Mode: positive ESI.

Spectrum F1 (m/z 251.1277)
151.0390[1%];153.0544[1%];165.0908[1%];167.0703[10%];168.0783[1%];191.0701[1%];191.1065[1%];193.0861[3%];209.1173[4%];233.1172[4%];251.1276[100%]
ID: C14H19O4+; most likely C14H18O4 as [M+H]+. No structure assigned. RT = 5.6 min.
Assigned peaks: 251.1276 C14H19O4+ (precursor); 233.1172 C14H17O3+ loss of H2O; 209.1173 C12H17O3+ loss of C2H2O; 193.0861 C11H13O3+ loss of C3H6O; 191.1065 C12H15O2+ loss of C2H4O2; 191.0701 C11H11O3+ loss of C3H8O; 167.0703 C9H11O3+ loss of C5H8O; 165.0908 C10H13O2+ loss of C4H6O2; 153.0544 C8H9O3+ loss of C6H10O; 151.0390 C8H7O3+

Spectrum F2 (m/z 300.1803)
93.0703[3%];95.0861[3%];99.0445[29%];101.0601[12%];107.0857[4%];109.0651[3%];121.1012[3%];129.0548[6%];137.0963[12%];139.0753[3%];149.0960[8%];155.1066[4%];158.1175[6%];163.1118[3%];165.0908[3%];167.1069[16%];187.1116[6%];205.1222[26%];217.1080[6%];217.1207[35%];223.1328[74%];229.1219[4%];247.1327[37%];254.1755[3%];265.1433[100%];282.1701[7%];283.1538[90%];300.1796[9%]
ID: Composition C15H26NO5+; not identified further. RT = 5.6 min.
Assigned peaks: 300.1796 C15H26NO5+ (precursor); 283.1538 C15H23O5+ loss of NH3; 282.1701 C15H24NO4+ loss of H2O; 265.1433 C15H21O4+ loss of H2O + NH3; 247.1327 C15H19O3+ loss of 2 H2O + NH3; 229.1219 C15H17O2+ loss of H9NO3; 223.1328 C13H19O3+ loss of C2H7NO2; 217.1080 C10H17O5+ loss of C5H9N; 205.1222 C13H17O2+ loss of C2H9NO3; 187.1116 C13H15O+; 167.1069 C10H15O2+; 158.1175 C8H16NO2+; 149.0960 C10H13O+; 137.0963 C9H13O+; 129.0548 C6H9O3+; 101.0601 C5H9O2+; 99.0445 C5H7O2+

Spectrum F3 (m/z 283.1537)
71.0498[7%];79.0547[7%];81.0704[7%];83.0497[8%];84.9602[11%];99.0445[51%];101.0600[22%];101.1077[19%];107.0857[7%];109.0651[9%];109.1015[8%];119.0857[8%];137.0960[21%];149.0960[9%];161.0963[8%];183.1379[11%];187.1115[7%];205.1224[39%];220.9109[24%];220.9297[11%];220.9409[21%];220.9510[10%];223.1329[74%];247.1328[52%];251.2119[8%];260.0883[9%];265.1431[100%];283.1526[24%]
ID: Composition C15H23O5+; not identified further. RT = 5.7 min.
Ranked candidates for C15H22O5 [M+H]+: 0.19 CC1CCC2C3(COC4OC5(C)CCC1C42OO5)CO3; 0.18 artemisinin, CC1CCC2C(C)C(=O)OC3OC4(C)CCC1C32OO4; 0.15 C=C1C(OO)OC2OC3(C)CCC4C(C)CCC1C24O3; 0.48 other
Assigned peaks: 283.1526 C15H23O5+ (precursor); 265.1431 C15H21O4+ loss of H2O; 247.1328 C15H19O3+ loss of 2 H2O; 223.1329 C13H19O3+ loss of C2H4O2; 205.1224 C13H17O2+ loss of C2H6O3; 187.1115 C13H15O+ loss of C2H8O4; 183.1379 C11H19O2+; 161.0963 C11H13O+; 149.0960 C10H13O+; 137.0960 C9H13O+; 119.0857 C9H11+; 109.1015 C8H13+; 109.0651 C7H9O+; 107.0857 C8H11+; 101.0600 C5H9O2+; 99.0445 C5H7O2+; 83.0497 C5H7O+; 81.0704 C6H9+; 79.0547 C6H7+; 71.0498 C4H7O+

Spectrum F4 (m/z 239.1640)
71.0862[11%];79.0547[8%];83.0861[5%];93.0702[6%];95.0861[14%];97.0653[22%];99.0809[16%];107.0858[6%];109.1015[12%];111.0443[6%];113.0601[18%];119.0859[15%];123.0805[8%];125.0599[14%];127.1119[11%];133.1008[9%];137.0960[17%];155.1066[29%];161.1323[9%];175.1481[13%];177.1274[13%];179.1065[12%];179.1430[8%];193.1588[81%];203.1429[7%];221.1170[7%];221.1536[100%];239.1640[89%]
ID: Composition C14H23O3+; not identified further. RT = 5.7 min.
Assigned peaks: 239.1640 C14H23O3+ (precursor); 221.1536 C14H21O2+ loss of H2O; 203.1429 C14H19O+ loss of 2 H2O; 193.1588 C13H21O+ loss of CH2O2; 179.1430 C12H19O+ loss of C2H4O2; 179.1065 C11H15O2+ loss of C3H8O; 177.1274 C12H17O+ loss of C2H6O2; 175.1481 C13H19+ loss of CH2O2 + H2O; 161.1323 C12H17+ loss of C2H6O3; 155.1066 C9H15O2+ loss of C5H8O; 137.0960 C9H13O+; 133.1008 C10H13+; 127.1119 C8H15O+; 125.0599 C7H9O2+; 123.0805 C8H11O+; 119.0859 C9H11+; 113.0601 C6H9O2+; 111.0443 C6H7O2+; 109.1015 C8H13+; 107.0858 C8H11+; 99.0809 C6H11O+; 97.0653 C6H9O+; 95.0861 C7H11+; 93.0702 C7H9+; 83.0861 C6H11+; 79.0547 C6H7+; 71.0862 C5H11+

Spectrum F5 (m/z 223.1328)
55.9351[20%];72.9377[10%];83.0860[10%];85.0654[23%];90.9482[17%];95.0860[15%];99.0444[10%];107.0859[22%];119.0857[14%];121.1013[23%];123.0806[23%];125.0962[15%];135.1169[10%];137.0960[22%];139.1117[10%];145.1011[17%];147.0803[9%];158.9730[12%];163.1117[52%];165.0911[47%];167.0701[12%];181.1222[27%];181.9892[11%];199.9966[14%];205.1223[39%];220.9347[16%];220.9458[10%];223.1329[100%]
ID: Composition C13H19O3+; not identified further. RT = 5.7 min.
Assigned peaks: 223.1329 C13H19O3+ (precursor); 205.1223 C13H17O2+ loss of H2O; 181.1222 C11H17O2+ loss of C2H2O; 167.0701 C9H11O3+ loss of C4H8; 165.0911 C10H13O2+ loss of C3H6O; 163.1117 C11H15O+ loss of C2H4O2; 147.0803 C10H11O+ loss of C3H8O2; 145.1011 C11H13+ loss of C2H6O3; 139.1117 C9H15O+ loss of C4H4O2; 137.0960 C9H13O+ loss of C4H6O2; 135.1169 C10H15+ loss of C3H4O3; 125.0962 C8H13O+ loss of C5H6O2; 123.0806 C8H11O+; 121.1013 C9H13+; 119.0857 C9H11+; 107.0859 C8H11+; 99.0444 C5H7O2+; 95.0860 C7H11+; 85.0654 C5H9O+; 83.0860 C6H11+

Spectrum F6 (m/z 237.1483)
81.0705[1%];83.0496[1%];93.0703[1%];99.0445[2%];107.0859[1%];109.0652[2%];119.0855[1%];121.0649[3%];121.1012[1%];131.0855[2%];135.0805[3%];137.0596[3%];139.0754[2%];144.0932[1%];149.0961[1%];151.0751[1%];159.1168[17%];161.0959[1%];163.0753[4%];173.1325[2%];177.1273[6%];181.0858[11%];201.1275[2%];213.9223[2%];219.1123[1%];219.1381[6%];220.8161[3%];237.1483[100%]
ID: Composition C14H21O3+; not identified further. RT = 5.8 min.
Assigned peaks: 237.1483 C14H21O3+ (precursor); 219.1381 C14H19O2+ loss of H2O; 201.1275 C14H17O+ loss of 2 H2O; 181.0858 C10H13O3+ loss of C4H8; 177.1273 C12H17O+ loss of C2H4O2; 173.1325 C13H17+ loss of CH2O2 + H2O; 163.0753 C10H11O2+ loss of C4H10O; 161.0959 C11H13O+ loss of C3H8O2; 159.1168 C12H15+ loss of C2H6O3; 151.0751 C9H11O2+ loss of C5H10O; 149.0961 C10H13O+ loss of C4H8O2; 139.0754 C8H11O2+ loss of C6H10O; 137.0596 C8H9O2+; 135.0805 C9H11O+; 131.0855 C10H11+; 121.1012 C9H13+; 121.0649 C8H9O+; 119.0855 C9H11+; 109.0652 C7H9O+; 107.0859 C8H11+; 99.0445 C5H7O2+; 93.0703 C7H9+; 83.0496 C5H7O+; 81.0705 C6H9+

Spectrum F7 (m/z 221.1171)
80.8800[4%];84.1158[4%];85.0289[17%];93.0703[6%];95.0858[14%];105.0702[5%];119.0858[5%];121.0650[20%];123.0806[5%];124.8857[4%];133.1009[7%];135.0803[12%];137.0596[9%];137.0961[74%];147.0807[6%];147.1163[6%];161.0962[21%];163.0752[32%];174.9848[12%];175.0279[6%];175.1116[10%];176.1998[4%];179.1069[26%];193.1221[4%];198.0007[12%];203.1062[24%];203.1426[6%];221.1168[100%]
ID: Composition C13H17O3+; not identified further. RT = 5.8 min.
Assigned peaks: 221.1168 C13H17O3+ (precursor); 203.1062 C13H15O2+ loss of H2O; 193.1221 C12H17O2+ loss of CO; 179.1069 C11H15O2+ loss of C2H2O; 175.1116 C12H15O+ loss of CH2O2; 163.0752 C10H11O2+ loss of C3H6O; 161.0962 C11H13O+ loss of C2H4O2; 147.1163 C11H15+ loss of C2H2O3; 147.0807 C10H11O+ loss of C3H6O2; 137.0961 C9H13O+ loss of C4H4O2; 137.0596 C8H9O2+ loss of C5H8O; 135.0803 C9H11O+ loss of C4H6O2; 133.1009 C10H13+ loss of C3H4O3; 123.0806 C8H11O+ loss of C5H6O2; 121.0650 C8H9O+; 119.0858 C9H11+; 105.0702 C8H9+; 95.0858 C7H11+; 93.0703 C7H9+; 85.0289 C4H5O2+

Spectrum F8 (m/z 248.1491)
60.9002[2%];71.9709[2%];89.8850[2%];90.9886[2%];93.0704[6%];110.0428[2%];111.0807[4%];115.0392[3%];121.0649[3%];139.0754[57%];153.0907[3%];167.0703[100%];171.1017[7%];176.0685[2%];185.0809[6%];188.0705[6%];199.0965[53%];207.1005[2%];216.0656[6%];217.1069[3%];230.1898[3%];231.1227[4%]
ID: C11H22NO5+; most likely C11H18O5 as [M+NH4]+. No structure assigned. Likely class: Keto acids and derivatives. RT = 5.9 min.
Assigned peaks: 231.1227 C11H19O5+ loss of NH3; 199.0965 C10H15O4+ loss of CH7NO; 185.0809 C9H13O4+ loss of C2H9NO; 171.1017 C9H15O3+ loss of C2H7NO2; 167.0703 C9H11O3+ loss of C2H11NO2; 139.0754 C8H11O2+; 93.0704 C7H9+

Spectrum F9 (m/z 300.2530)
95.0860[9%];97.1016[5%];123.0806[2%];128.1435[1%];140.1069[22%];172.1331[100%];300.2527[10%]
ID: Composition C17H34NO3+; not identified further. RT = 6.0 min.
Assigned peaks: 300.2527 C17H34NO3+ (precursor); 172.1331 C9H18NO2+; 140.1069 C8H14NO+; 97.1016 C7H13+; 95.0860 C7H11+

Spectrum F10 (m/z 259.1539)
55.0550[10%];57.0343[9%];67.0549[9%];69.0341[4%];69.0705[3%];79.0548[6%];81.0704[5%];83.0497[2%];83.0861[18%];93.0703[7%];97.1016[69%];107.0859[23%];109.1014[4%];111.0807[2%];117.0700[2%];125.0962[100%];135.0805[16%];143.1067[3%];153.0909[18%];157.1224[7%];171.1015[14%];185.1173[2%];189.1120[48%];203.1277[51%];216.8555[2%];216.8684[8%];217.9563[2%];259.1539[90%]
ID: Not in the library, but it fragments like Diethyl 2-methyl-3-oxosuccinate (CCOC(=O)C(=O)C(C)C(=O)OCC) offset by +56.0626 = +C4H8. That gives C13H22O5 ([M+H]+). The scaffold is a hypothesis. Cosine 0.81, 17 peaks. RT = 6.0 min.
Assigned peaks: 259.1539 C13H23O5+ (precursor); 203.1277 C10H19O4+ loss of C3H4O; 185.1173 C10H17O3+ loss of C3H6O2; 157.1224 C9H17O2+; 153.0909 C9H13O2+; 135.0805 C9H11O+; 125.0962 C8H13O+; 107.0859 C8H11+; 97.1016 C7H13+; 93.0703 C7H9+; 83.0861 C6H11+; 81.0704 C6H9+; 79.0548 C6H7+; 69.0705 C5H9+; 69.0341 C4H5O+; 67.0549 C5H7+; 57.0343 C3H5O+; 55.0550 C4H7+

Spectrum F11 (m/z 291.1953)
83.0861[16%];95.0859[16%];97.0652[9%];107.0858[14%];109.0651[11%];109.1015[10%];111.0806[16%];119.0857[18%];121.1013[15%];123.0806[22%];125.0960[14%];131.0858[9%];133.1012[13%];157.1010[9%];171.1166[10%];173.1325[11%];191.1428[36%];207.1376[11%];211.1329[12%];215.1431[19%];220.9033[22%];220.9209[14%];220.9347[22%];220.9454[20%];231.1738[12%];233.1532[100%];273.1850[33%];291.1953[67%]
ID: Composition C18H27O3+; not identified further. RT = 6.0 min.
Assigned peaks: 291.1953 C18H27O3+ (precursor); 273.1850 C18H25O2+ loss of H2O; 233.1532 C15H21O2+ loss of C3H6O; 231.1738 C16H23O+ loss of C2H4O2; 215.1431 C15H19O+ loss of C3H8O2; 211.1329 C12H19O3+ loss of C6H8; 207.1376 C13H19O2+ loss of C5H8O; 191.1428 C13H19O+; 173.1325 C13H17+; 171.1166 C13H15+; 157.1010 C12H13+; 133.1012 C10H13+; 131.0858 C10H11+; 125.0960 C8H13O+; 123.0806 C8H11O+; 121.1013 C9H13+; 119.0857 C9H11+; 111.0806 C7H11O+; 109.1015 C8H13+; 109.0651 C7H9O+; 107.0858 C8H11+; 97.0652 C6H9O+; 95.0859 C7H11+; 83.0861 C6H11+

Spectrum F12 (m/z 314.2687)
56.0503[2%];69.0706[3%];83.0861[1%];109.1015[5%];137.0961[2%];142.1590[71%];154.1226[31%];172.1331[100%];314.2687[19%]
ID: Composition C18H36NO3+; not identified further. RT = 6.1 min.
Assigned peaks: 314.2687 C18H36NO3+ (precursor); 172.1331 C9H18NO2+; 154.1226 C9H16NO+; 142.1590 C9H20N+; 109.1015 C8H13+

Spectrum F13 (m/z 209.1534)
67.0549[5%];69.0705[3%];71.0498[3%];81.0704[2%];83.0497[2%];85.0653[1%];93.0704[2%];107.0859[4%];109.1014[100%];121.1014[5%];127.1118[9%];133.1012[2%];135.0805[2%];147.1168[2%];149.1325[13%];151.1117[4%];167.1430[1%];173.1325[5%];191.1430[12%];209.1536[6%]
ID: Composition C13H21O2+; not identified further. RT = 6.3 min.
Assigned peaks: 209.1536 C13H21O2+ (precursor); 191.1430 C13H19O+ loss of H2O; 173.1325 C13H17+ loss of 2 H2O; 151.1117 C10H15O+ loss of C3H6O; 149.1325 C11H17+ loss of C2H4O2; 127.1118 C8H15O+ loss of C5H6O; 121.1014 C9H13+ loss of C4H8O2; 109.1014 C8H13+; 107.0859 C8H11+; 67.0549 C5H7+

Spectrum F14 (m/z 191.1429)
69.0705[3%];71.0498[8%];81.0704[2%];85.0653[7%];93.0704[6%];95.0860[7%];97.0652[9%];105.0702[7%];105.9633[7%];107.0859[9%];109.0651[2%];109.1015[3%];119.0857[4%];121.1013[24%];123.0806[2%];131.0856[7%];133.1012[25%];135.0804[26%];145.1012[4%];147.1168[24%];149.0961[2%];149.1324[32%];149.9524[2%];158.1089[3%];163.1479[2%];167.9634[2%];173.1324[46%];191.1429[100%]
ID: Composition C13H19O+; not identified further. RT = 6.3 min.
Assigned peaks: 191.1429 C13H19O+ (precursor); 173.1324 C13H17+ loss of H2O; 163.1479 C12H19+ loss of CO; 149.1324 C11H17+ loss of C2H2O; 149.0961 C10H13O+ loss of C3H6; 147.1168 C11H15+ loss of C2H4O; 145.1012 C11H13+ loss of C2H6O; 135.0804 C9H11O+ loss of C4H8; 133.1012 C10H13+ loss of C3H6O; 131.0856 C10H11+ loss of C3H8O; 123.0806 C8H11O+ loss of C5H8; 121.1013 C9H13+ loss of C4H6O; 119.0857 C9H11+ loss of C4H8O; 109.1015 C8H13+ loss of C5H6O; 109.0651 C7H9O+ loss of C6H10; 107.0859 C8H11+ loss of C5H8O; 105.0702 C8H9+ loss of C5H10O; 97.0652 C6H9O+ loss of C7H10; 95.0860 C7H11+ loss of C6H8O; 93.0704 C7H9+ loss of C6H10O; 85.0653 C5H9O+; 81.0704 C6H9+; 71.0498 C4H7O+; 69.0705 C5H9+

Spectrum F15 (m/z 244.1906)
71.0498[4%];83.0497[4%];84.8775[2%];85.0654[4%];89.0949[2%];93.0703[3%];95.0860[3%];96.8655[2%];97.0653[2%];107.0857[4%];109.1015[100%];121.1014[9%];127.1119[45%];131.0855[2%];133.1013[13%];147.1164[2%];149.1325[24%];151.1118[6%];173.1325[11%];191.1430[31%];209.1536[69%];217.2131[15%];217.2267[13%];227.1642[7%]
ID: C13H26NO3+; most likely C13H22O3 as [M+NH4]+. No structure assigned. RT = 6.4 min.
Assigned peaks: 227.1642 C13H23O3+ loss of NH3; 209.1536 C13H21O2+ loss of H2O + NH3; 191.1430 C13H19O+ loss of 2 H2O + NH3; 173.1325 C13H17+ loss of H9NO3; 151.1118 C10H15O+ loss of C3H11NO2; 149.1325 C11H17+ loss of C2H9NO3; 133.1013 C10H13+; 127.1119 C8H15O+; 121.1014 C9H13+; 109.1015 C8H13+; 107.0857 C8H11+; 83.0497 C5H7O+; 71.0498 C4H7O+

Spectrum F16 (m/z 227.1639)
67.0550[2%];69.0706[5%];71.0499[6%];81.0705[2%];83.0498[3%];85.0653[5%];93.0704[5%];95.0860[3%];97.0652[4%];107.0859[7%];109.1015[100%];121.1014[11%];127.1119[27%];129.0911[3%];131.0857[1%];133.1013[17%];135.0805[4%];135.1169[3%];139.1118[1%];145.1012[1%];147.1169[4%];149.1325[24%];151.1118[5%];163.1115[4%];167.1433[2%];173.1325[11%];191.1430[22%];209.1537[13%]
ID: C13H23O3+; most likely C13H22O3 as [M+H]+. No structure assigned. RT = 6.4 min.
Assigned peaks: 209.1537 C13H21O2+ loss of H2O; 191.1430 C13H19O+ loss of 2 H2O; 173.1325 C13H17+ loss of 3 H2O; 151.1118 C10H15O+ loss of C3H8O2; 149.1325 C11H17+ loss of C2H6O3; 133.1013 C10H13+ loss of C3H10O3; 127.1119 C8H15O+; 121.1014 C9H13+; 109.1015 C8H13+; 107.0859 C8H11+; 93.0704 C7H9+; 85.0653 C5H9O+; 71.0499 C4H7O+; 69.0706 C5H9+

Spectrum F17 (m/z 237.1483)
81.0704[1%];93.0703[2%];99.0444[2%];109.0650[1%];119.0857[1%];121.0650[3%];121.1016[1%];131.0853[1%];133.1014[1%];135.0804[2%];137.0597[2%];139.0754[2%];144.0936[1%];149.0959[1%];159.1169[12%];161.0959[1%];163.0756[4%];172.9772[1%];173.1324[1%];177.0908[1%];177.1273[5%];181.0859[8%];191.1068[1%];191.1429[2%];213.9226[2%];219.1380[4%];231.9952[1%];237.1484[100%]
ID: Composition C14H21O3+; not identified further. RT = 6.4 min.
Assigned peaks: 237.1484 C14H21O3+ (precursor); 219.1380 C14H19O2+ loss of H2O; 191.1429 C13H19O+ loss of CH2O2; 191.1068 C12H15O2+ loss of C2H6O; 181.0859 C10H13O3+ loss of C4H8; 177.1273 C12H17O+ loss of C2H4O2; 177.0908 C11H13O2+ loss of C3H8O; 173.1324 C13H17+ loss of CH2O2 + H2O; 163.0756 C10H11O2+ loss of C4H10O; 161.0959 C11H13O+ loss of C3H8O2; 159.1169 C12H15+ loss of C2H6O3; 149.0959 C10H13O+ loss of C4H8O2; 139.0754 C8H11O2+ loss of C6H10O; 137.0597 C8H9O2+; 135.0804 C9H11O+; 133.1014 C10H13+; 131.0853 C10H11+; 121.1016 C9H13+; 121.0650 C8H9O+; 119.0857 C9H11+; 109.0650 C7H9O+; 99.0444 C5H7O2+; 93.0703 C7H9+; 81.0704 C6H9+

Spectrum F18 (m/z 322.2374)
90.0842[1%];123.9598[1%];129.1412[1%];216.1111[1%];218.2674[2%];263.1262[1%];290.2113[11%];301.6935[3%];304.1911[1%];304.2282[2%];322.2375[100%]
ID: Composition C19H32NO3+; not identified further. RT = 6.4 min.
Assigned peaks: 322.2375 C19H32NO3+ (precursor); 304.2282 C19H30NO2+ loss of H2O; 290.2113 C18H28NO2+ loss of CH4O

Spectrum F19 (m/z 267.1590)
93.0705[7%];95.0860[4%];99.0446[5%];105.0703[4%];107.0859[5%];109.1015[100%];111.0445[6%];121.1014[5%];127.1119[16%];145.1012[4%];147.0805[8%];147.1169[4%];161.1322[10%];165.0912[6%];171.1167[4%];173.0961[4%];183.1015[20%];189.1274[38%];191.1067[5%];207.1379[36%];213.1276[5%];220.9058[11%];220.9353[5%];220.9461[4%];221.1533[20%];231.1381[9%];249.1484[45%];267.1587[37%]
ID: Composition C15H23O4+; not identified further. RT = 6.4 min.
Assigned peaks: 267.1587 C15H23O4+ (precursor); 249.1484 C15H21O3+ loss of H2O; 231.1381 C15H19O2+ loss of 2 H2O; 221.1533 C14H21O2+ loss of CH2O2; 213.1276 C15H17O+ loss of 3 H2O; 207.1379 C13H19O2+ loss of C2H4O2; 191.1067 C12H15O2+ loss of C3H8O2; 189.1274 C13H17O+ loss of C2H6O3; 183.1015 C10H15O3+ loss of C5H8O; 173.0961 C12H13O+ loss of C3H10O3; 171.1167 C13H15+ loss of C2H8O4; 165.0912 C10H13O2+; 161.1322 C12H17+; 147.0805 C10H11O+; 127.1119 C8H15O+; 121.1014 C9H13+; 111.0445 C6H7O2+; 109.1015 C8H13+; 107.0859 C8H11+; 105.0703 C8H9+; 99.0446 C5H7O2+; 95.0860 C7H11+; 93.0705 C7H9+

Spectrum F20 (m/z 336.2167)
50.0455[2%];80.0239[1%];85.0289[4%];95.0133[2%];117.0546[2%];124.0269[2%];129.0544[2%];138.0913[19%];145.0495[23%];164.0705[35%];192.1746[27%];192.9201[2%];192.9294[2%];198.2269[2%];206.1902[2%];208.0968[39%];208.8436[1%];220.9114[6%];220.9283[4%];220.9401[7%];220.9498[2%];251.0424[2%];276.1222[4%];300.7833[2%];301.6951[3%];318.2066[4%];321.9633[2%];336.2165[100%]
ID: C19H30NO4+; most likely C19H29NO4 as [M+H]+. No structure assigned. RT = 6.5 min.
Assigned peaks: 336.2165 C19H30NO4+ (precursor); 318.2066 C19H28NO3+ loss of H2O; 208.0968 C11H14NO3+; 206.1902 C14H24N+; 192.1746 C13H22N+; 164.0705 C9H10NO2+; 145.0495 C6H9O4+; 138.0913 C8H12NO+; 129.0544 C6H9O3+; 117.0546 C5H9O3+; 95.0133 C5H3O2+; 85.0289 C4H5O2+

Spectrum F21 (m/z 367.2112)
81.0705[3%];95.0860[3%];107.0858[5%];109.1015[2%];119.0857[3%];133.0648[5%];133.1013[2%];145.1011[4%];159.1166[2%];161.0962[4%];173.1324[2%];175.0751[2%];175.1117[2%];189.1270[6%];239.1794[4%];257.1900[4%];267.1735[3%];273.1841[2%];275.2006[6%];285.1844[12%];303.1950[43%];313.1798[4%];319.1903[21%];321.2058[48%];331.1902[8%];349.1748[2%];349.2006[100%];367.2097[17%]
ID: C20H31O6+; most likely C20H30O6 as [M+H]+. No structure assigned. RT = 6.6 min.
Assigned peaks: 367.2097 C20H31O6+ (precursor); 349.2006 C20H29O5+ loss of H2O; 331.1902 C20H27O4+ loss of 2 H2O; 321.2058 C19H29O4+ loss of CH2O2; 319.1903 C19H27O4+ loss of CH4O2; 313.1798 C20H25O3+ loss of 3 H2O; 275.2006 C18H27O2+ loss of C2H4O4; 189.1270 C13H17O+; 161.0962 C11H13O+; 133.0648 C9H9O+; 107.0858 C8H11+

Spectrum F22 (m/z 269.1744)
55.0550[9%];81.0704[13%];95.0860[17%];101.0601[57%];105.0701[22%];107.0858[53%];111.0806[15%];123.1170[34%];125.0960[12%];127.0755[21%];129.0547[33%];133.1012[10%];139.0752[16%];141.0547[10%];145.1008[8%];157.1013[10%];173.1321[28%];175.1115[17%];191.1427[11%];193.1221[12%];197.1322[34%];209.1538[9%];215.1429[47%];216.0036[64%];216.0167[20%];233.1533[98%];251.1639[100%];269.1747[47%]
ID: Composition C15H25O4+; not identified further. RT = 6.6 min.
Assigned peaks: 269.1747 C15H25O4+ (precursor); 251.1639 C15H23O3+ loss of H2O; 233.1533 C15H21O2+ loss of 2 H2O; 215.1429 C15H19O+ loss of 3 H2O; 209.1538 C13H21O2+ loss of C2H4O2; 197.1322 C15H17+ loss of H8O4; 193.1221 C12H17O2+ loss of C3H8O2; 191.1427 C13H19O+ loss of C2H6O3; 175.1115 C12H15O+ loss of C3H10O3; 173.1321 C13H17+ loss of C2H8O4; 157.1013 C12H13+; 145.1008 C11H13+; 141.0547 C7H9O3+; 139.0752 C8H11O2+; 133.1012 C10H13+; 129.0547 C6H9O3+; 127.0755 C7H11O2+; 125.0960 C8H13O+; 123.1170 C9H15+; 111.0806 C7H11O+; 107.0858 C8H11+; 105.0701 C8H9+; 101.0601 C5H9O2+; 95.0860 C7H11+; 81.0704 C6H9+; 55.0550 C4H7+

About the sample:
Source given for the study: Synechococcus and Environmental
Instrument: Q-Exactive HF
Preparation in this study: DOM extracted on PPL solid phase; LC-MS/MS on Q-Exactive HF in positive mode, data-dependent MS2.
Method: Q-Exactive HF, positive mode, MS2
Title: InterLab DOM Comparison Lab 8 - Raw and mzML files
Keywords: InterLab DOM Samples
